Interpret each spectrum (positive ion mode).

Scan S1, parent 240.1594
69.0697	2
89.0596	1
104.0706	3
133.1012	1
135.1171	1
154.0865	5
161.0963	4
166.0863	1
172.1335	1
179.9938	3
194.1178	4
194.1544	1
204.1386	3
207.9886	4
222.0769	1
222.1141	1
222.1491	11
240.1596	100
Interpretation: Ion formula C13H22NO3+; adduct and structure open. Retention time: 80 s.
Peaks: 240.1596 C13H22NO3+ precursor; 222.1491 C13H20NO2+ (H2O lost); 204.1386 C13H18NO+ (2 H2O lost); 194.1544 C12H20NO+ (CH2O2 lost); 194.1178 C11H16NO2+ (C2H6O lost); 172.1335 C9H18NO2+ (C4H4O lost); 166.0863 C9H12NO2+ (C4H10O lost); 161.0963 C11H13O+ (C2H9NO2 lost); 154.0865 C8H12NO2+ (C5H10O lost); 135.1171 C10H15+; 133.1012 C10H13+; 104.0706 C4H10NO2+; 69.0697 C5H9+

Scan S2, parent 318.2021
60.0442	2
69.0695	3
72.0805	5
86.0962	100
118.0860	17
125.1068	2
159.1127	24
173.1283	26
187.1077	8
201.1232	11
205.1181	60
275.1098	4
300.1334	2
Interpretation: Ion C14H28N3O5+, likely [M+H]+ of C14H27N3O5; structure open. Retention time: 214 s.
Possible structures for C14H27N3O5 [M+H]+ (probability): Ile-Ser-Val, CCC(C)C(N)C(=O)NC(CO)C(=O)NC(C(=O)O)C(C)C: 0.44; not listed: 0.56
Peaks: 205.1181 C8H17N2O4+; 201.1232 C9H17N2O3+; 187.1077 C8H15N2O3+; 173.1283 C8H17N2O2+; 159.1127 C7H15N2O2+; 118.0860 C5H12NO2+; 86.0962 C5H12N+; 72.0805 C4H10N+

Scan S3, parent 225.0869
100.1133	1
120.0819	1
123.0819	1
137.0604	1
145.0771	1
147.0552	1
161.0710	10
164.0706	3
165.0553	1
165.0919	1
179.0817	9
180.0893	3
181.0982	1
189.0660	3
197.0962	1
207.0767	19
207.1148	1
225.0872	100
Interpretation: Ion C10H13N2O4+, likely [M+H]+ of C10H12N2O4; structure open. Retention time: 231 s.
Possible structures for C10H12N2O4 [M+H]+ (probability): 3-[5-(2-carboxyethyl)pyrazin-2-yl]propanoic acid, O=C(O)CCc1cnc(CCC(=O)O)cn1: 0.23; not listed: 0.77
Peaks: 225.0872 C10H13N2O4+ precursor; 207.0767 C10H11N2O3+ (H2O lost); 189.0660 C10H9N2O2+ (2 H2O lost); 180.0893 C9H12N2O2+•; 179.0817 C9H11N2O2+ (CH2O2 lost); 164.0706 C9H10NO2+ (CH3NO2 lost); 161.0710 C9H9N2O+ (CH2O2 + H2O lost); 147.0552 C8H7N2O+ (C2H6O3 lost)

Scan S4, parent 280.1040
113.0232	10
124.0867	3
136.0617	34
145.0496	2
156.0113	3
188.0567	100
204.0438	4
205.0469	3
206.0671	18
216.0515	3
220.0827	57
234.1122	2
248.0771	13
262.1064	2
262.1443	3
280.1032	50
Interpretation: Ion C11H14N5O4+, likely [M+H]+ of C11H13N5O4; structure open. Retention time: 240 s.
Possible structures for C11H13N5O4 [M+H]+ (probability): COC(=O)CC(Nc1ncnc2nc[nH]c12)C(=O)OC (in silico): 0.17; not listed: 0.83
Peaks: 280.1032 C11H14N5O4+ precursor; 248.0771 C10H10N5O3+ (CH4O lost); 220.0827 C9H10N5O2+ (C2H4O2 lost); 206.0671 C8H8N5O2+ (C3H6O2 lost); 188.0567 C8H6N5O+ (C3H8O3 lost); 136.0617 C5H6N5+; 113.0232 C5H5O3+

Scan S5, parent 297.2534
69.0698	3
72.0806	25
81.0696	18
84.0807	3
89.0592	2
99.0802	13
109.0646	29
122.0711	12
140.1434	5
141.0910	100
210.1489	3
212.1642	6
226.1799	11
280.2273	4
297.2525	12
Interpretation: Ion formula C17H33N2O2+; adduct and structure open. Retention time: 243 s.
Peaks: 297.2525 C17H33N2O2+ precursor; 280.2273 C17H30NO2+ (NH3 lost); 226.1799 C13H24NO2+ (C4H9N lost); 212.1642 C12H22NO2+ (C5H11N lost); 141.0910 C8H13O2+; 140.1434 C9H18N+; 109.0646 C7H9O+; 99.0802 C6H11O+; 81.0696 C6H9+; 72.0806 C4H10N+

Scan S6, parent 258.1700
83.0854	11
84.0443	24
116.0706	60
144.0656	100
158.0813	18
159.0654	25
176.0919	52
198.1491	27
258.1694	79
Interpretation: Ion formula C13H24NO4+; adduct and structure open. Retention time: 257 s.
Peaks: 258.1694 C13H24NO4+ precursor; 198.1491 C11H20NO2+ (C2H4O2 lost); 176.0919 C7H14NO4+ (C6H10 lost); 159.0654 C7H11O4+ (C6H13N lost); 158.0813 C7H12NO3+; 144.0656 C6H10NO3+; 116.0706 C5H10NO2+; 84.0443 C4H6NO+; 83.0854 C6H11+

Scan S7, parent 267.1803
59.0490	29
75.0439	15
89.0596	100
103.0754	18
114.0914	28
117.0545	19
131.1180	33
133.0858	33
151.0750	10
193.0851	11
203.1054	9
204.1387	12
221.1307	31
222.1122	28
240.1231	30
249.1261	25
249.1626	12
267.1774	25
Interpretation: Ion C12H27O6+, likely [M+H]+ of C12H26O6; structure open. Retention time: 302 s.
Peaks: 267.1774 C12H27O6+ precursor; 151.0750 C9H11O2+; 133.0858 C6H13O3+; 117.0545 C5H9O3+; 103.0754 C5H11O2+; 89.0596 C4H9O2+; 75.0439 C3H7O2+; 59.0490 C3H7O+

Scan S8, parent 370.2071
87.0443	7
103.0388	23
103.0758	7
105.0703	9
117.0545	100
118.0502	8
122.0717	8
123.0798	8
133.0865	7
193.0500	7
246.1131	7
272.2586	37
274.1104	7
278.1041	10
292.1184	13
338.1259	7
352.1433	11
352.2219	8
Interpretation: Ion C15H32NO9+, likely [M+NH4]+ of C15H28O9; structure open. Retention time: 326 s.
Peaks: 193.0500 C10H9O4+; 133.0865 C6H13O3+; 123.0798 C8H11O+; 117.0545 C5H9O3+; 105.0703 C8H9+; 103.0758 C5H11O2+; 103.0388 C4H7O3+; 87.0443 C4H7O2+

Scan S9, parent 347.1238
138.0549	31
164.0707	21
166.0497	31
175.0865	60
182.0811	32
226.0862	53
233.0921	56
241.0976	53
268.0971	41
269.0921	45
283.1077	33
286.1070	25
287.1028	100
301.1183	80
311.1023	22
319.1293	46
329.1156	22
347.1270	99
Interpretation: Ion C17H19N2O6+, likely [M+H]+ of C17H18N2O6; structure open. Retention time: 353 s.
Peaks: 347.1270 C17H19N2O6+ precursor; 319.1293 C16H19N2O5+ (CO lost); 311.1023 C17H15N2O4+ (2 H2O lost); 301.1183 C16H17N2O4+ (CH2O2 lost); 287.1028 C15H15N2O4+ (C2H4O2 lost); 286.1070 C16H16NO4+ (CH3NO2 lost); 283.1077 C16H15N2O3+ (CH2O2 + H2O lost); 269.0921 C15H13N2O3+ (C2H6O3 lost); 268.0971 C16H14NO3+ (CH5NO3 lost); 241.0976 C14H13N2O2+; 233.0921 C12H13N2O3+; 226.0862 C14H12NO2+; 182.0811 C9H12NO3+; 175.0865 C10H11N2O+; 166.0497 C8H8NO3+; 164.0707 C9H10NO2+; 138.0549 C7H8NO2+

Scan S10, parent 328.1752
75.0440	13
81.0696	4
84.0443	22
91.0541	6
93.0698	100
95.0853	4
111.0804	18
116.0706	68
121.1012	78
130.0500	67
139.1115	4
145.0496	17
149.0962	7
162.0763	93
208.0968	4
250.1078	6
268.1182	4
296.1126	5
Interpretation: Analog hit: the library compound | CC(=CCNC(CCC(=O)O)C(=O)O)CCC=C(C)C(=O)O | [M+H]+ | delta +14.0157 | +CH2. That gives C16H25NO6 ([M+H]+). Most simply one more CH2 (methylated form or homolog), position undetermined. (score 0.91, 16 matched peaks). Retention time: 358 s.
Peaks: 162.0763 C6H12NO4+; 149.0962 C10H13O+; 139.1115 C9H15O+; 130.0500 C5H8NO3+; 121.1012 C9H13+; 116.0706 C5H10NO2+; 111.0804 C7H11O+; 95.0853 C7H11+; 93.0698 C7H9+; 91.0541 C7H7+; 84.0443 C4H6NO+; 81.0696 C6H9+; 75.0440 C3H7O2+

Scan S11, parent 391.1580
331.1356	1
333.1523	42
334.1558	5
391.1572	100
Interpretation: Ion C15H28NaO10+, likely [M+Na]+ of C15H28O10; structure open. Retention time: 364 s.
Possible structures for C15H28O10 [M+Na]+ (probability): COC(=O)COCCOCCOCCOCCOCCOCC(=O)O: 0.43; not listed: 0.57
Peaks: 391.1572 C15H28NaO10+ precursor; 333.1523 C13H26NaO8+ (C2H2O2 lost)

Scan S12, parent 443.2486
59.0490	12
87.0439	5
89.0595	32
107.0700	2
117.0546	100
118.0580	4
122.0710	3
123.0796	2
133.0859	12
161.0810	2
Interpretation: Ion C19H39O11+, likely [M+H]+ of C19H38O11; structure open. Retention time: 416 s.
Possible structures for C19H38O11 [M+H]+ (probability): COC(=O)COCCOCCOCCOCCOCCOCCOCCOCCO: 0.43; O=C(O)CCOCCOCCOCCOCCOCCOCCOCCOCCO: 0.10; not listed: 0.47
Peaks: 133.0859 C6H13O3+; 117.0546 C5H9O3+; 89.0595 C4H9O2+; 87.0439 C4H7O2+; 59.0490 C3H7O+

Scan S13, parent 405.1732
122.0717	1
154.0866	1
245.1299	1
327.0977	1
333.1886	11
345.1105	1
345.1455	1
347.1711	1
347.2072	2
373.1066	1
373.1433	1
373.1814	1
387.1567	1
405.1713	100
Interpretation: Unknown. Retention time: 437 s.

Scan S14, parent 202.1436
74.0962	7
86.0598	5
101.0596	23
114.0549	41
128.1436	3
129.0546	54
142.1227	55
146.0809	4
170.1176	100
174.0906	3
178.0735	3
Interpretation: Ion C10H20NO3+, likely [M+H]+ of C10H19NO3; structure open. Retention time: 466 s.
Possible structures for C10H19NO3 [M+H]+ (probability): CCCCNC(=O)CCCC(=O)OC (in silico): 0.06; COC(=O)CCCC(=O)NCC(C)C (in silico): 0.05; not listed: 0.89
Peaks: 170.1176 C9H16NO2+ (CH4O lost); 146.0809 C6H12NO3+ (C4H8 lost); 142.1227 C8H16NO+ (C2H4O2 lost); 129.0546 C6H9O3+ (C4H11N lost); 114.0549 C5H8NO2+ (C5H12O lost); 101.0596 C5H9O2+; 86.0598 C4H8NO+; 74.0962 C4H12N+

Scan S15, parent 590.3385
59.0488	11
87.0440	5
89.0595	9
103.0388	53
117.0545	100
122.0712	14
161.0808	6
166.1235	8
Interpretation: Ion C25H52NO14+, likely [M+NH4]+ of C25H48O14; structure open. Retention time: 476 s.
Possible structures for C25H48O14 [M+NH4]+ (probability): COC(=O)CCOCCOCCOCCOCCOCCOCCOCCOCCOCCOCC(=O)OC: 0.26; CCOC(=O)COCCOCCOCCOCCOCCOCCOCCOCCOCCOCC(=O)OC (in silico): 0.09; COC(=O)COCCOCCOCCOCCOCCOCCOCCOCCOCCOCCOC(C)=O: 0.08; COC(=O)CCOCCOCCOCCOCCOCCOCCOCCOCCOCCOCCC(=O)O: 0.05; not listed: 0.52
Peaks: 166.1235 C10H16NO+; 161.0808 C7H13O4+; 117.0545 C5H9O3+; 103.0388 C4H7O3+; 89.0595 C4H9O2+; 87.0440 C4H7O2+; 59.0488 C3H7O+

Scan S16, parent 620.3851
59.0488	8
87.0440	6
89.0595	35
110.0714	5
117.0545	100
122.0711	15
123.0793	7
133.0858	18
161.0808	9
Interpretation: Ion C27H58NO14+, likely [M+NH4]+ of C27H54O14; structure open. Likely class: Carboxylic acids and derivatives. Retention time: 485 s.
Possible structures for C27H54O14 [M+NH4]+ (probability): CCOCCOCCOCCOCCOCCOCCOCCOCCOCCOCCOCCOCC(=O)OC: 0.42; not listed: 0.58
Peaks: 161.0808 C7H13O4+; 133.0858 C6H13O3+; 117.0545 C5H9O3+; 89.0595 C4H9O2+; 87.0440 C4H7O2+; 59.0488 C3H7O+

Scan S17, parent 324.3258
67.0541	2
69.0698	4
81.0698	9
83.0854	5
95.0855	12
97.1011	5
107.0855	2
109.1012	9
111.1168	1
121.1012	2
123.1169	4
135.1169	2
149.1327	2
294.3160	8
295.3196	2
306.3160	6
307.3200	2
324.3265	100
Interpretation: Ion formula C21H42NO+; adduct and structure open. Retention time: 573 s.
Peaks: 324.3265 C21H42NO+ precursor; 306.3160 C21H40N+ (H2O lost); 294.3160 C20H40N+ (CH2O lost); 149.1327 C11H17+; 135.1169 C10H15+; 123.1169 C9H15+; 121.1012 C9H13+; 111.1168 C8H15+; 109.1012 C8H13+; 107.0855 C8H11+; 97.1011 C7H13+; 95.0855 C7H11+; 83.0854 C6H11+; 81.0698 C6H9+; 69.0698 C5H9+; 67.0541 C5H7+

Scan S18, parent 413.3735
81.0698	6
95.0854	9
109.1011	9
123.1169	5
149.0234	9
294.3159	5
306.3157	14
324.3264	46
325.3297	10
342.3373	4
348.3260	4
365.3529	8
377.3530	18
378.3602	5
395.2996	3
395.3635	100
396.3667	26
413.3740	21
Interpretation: Ion C24H49N2O3+, likely [M+H]+ of C24H48N2O3; structure open. Retention time: 612 s.
Peaks: 413.3740 C24H49N2O3+ precursor; 395.3635 C24H47N2O2+ (H2O lost); 377.3530 C24H45N2O+ (2 H2O lost); 365.3529 C23H45N2O+ (CH4O2 lost); 324.3264 C21H42NO+ (C3H7NO2 lost); 306.3157 C21H40N+; 294.3159 C20H40N+; 123.1169 C9H15+; 109.1011 C8H13+; 95.0854 C7H11+; 81.0698 C6H9+

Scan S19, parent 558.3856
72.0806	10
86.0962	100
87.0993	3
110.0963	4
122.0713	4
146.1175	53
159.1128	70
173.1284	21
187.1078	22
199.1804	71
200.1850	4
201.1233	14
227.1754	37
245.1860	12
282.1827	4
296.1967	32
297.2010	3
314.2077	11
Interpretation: Ion C27H52N5O7+, likely [M+H]+ of C27H51N5O7; structure open. Retention time: 620 s.
Peaks: 314.2077 C15H28N3O4+; 296.1967 C15H26N3O3+; 245.1860 C12H25N2O3+; 227.1754 C12H23N2O2+; 201.1233 C9H17N2O3+; 199.1804 C11H23N2O+; 187.1078 C8H15N2O3+; 173.1284 C8H17N2O2+; 159.1128 C7H15N2O2+; 146.1175 C7H16NO2+; 86.0962 C5H12N+; 72.0806 C4H10N+

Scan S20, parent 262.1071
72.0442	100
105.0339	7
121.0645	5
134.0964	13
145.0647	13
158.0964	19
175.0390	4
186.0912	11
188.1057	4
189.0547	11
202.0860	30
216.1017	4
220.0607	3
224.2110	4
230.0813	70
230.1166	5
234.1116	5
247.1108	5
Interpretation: Ion formula C14H16NO4+; adduct and structure open. Retention time: 623 s.
Peaks: 234.1116 C13H16NO3+ (CO lost); 230.0813 C13H12NO3+ (CH4O lost); 216.1017 C13H14NO2+ (CH2O2 lost); 202.0860 C12H12NO2+ (C2H4O2 lost); 189.0547 C11H9O3+ (C3H7NO lost); 186.0912 C12H12NO+ (C2H4O3 lost); 158.0964 C11H12N+; 145.0647 C10H9O+; 134.0964 C9H12N+; 121.0645 C8H9O+; 105.0339 C7H5O+; 72.0442 C3H6NO+

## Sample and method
Source given for the study: environmental samples
Instrument: Q Exactive
Preparation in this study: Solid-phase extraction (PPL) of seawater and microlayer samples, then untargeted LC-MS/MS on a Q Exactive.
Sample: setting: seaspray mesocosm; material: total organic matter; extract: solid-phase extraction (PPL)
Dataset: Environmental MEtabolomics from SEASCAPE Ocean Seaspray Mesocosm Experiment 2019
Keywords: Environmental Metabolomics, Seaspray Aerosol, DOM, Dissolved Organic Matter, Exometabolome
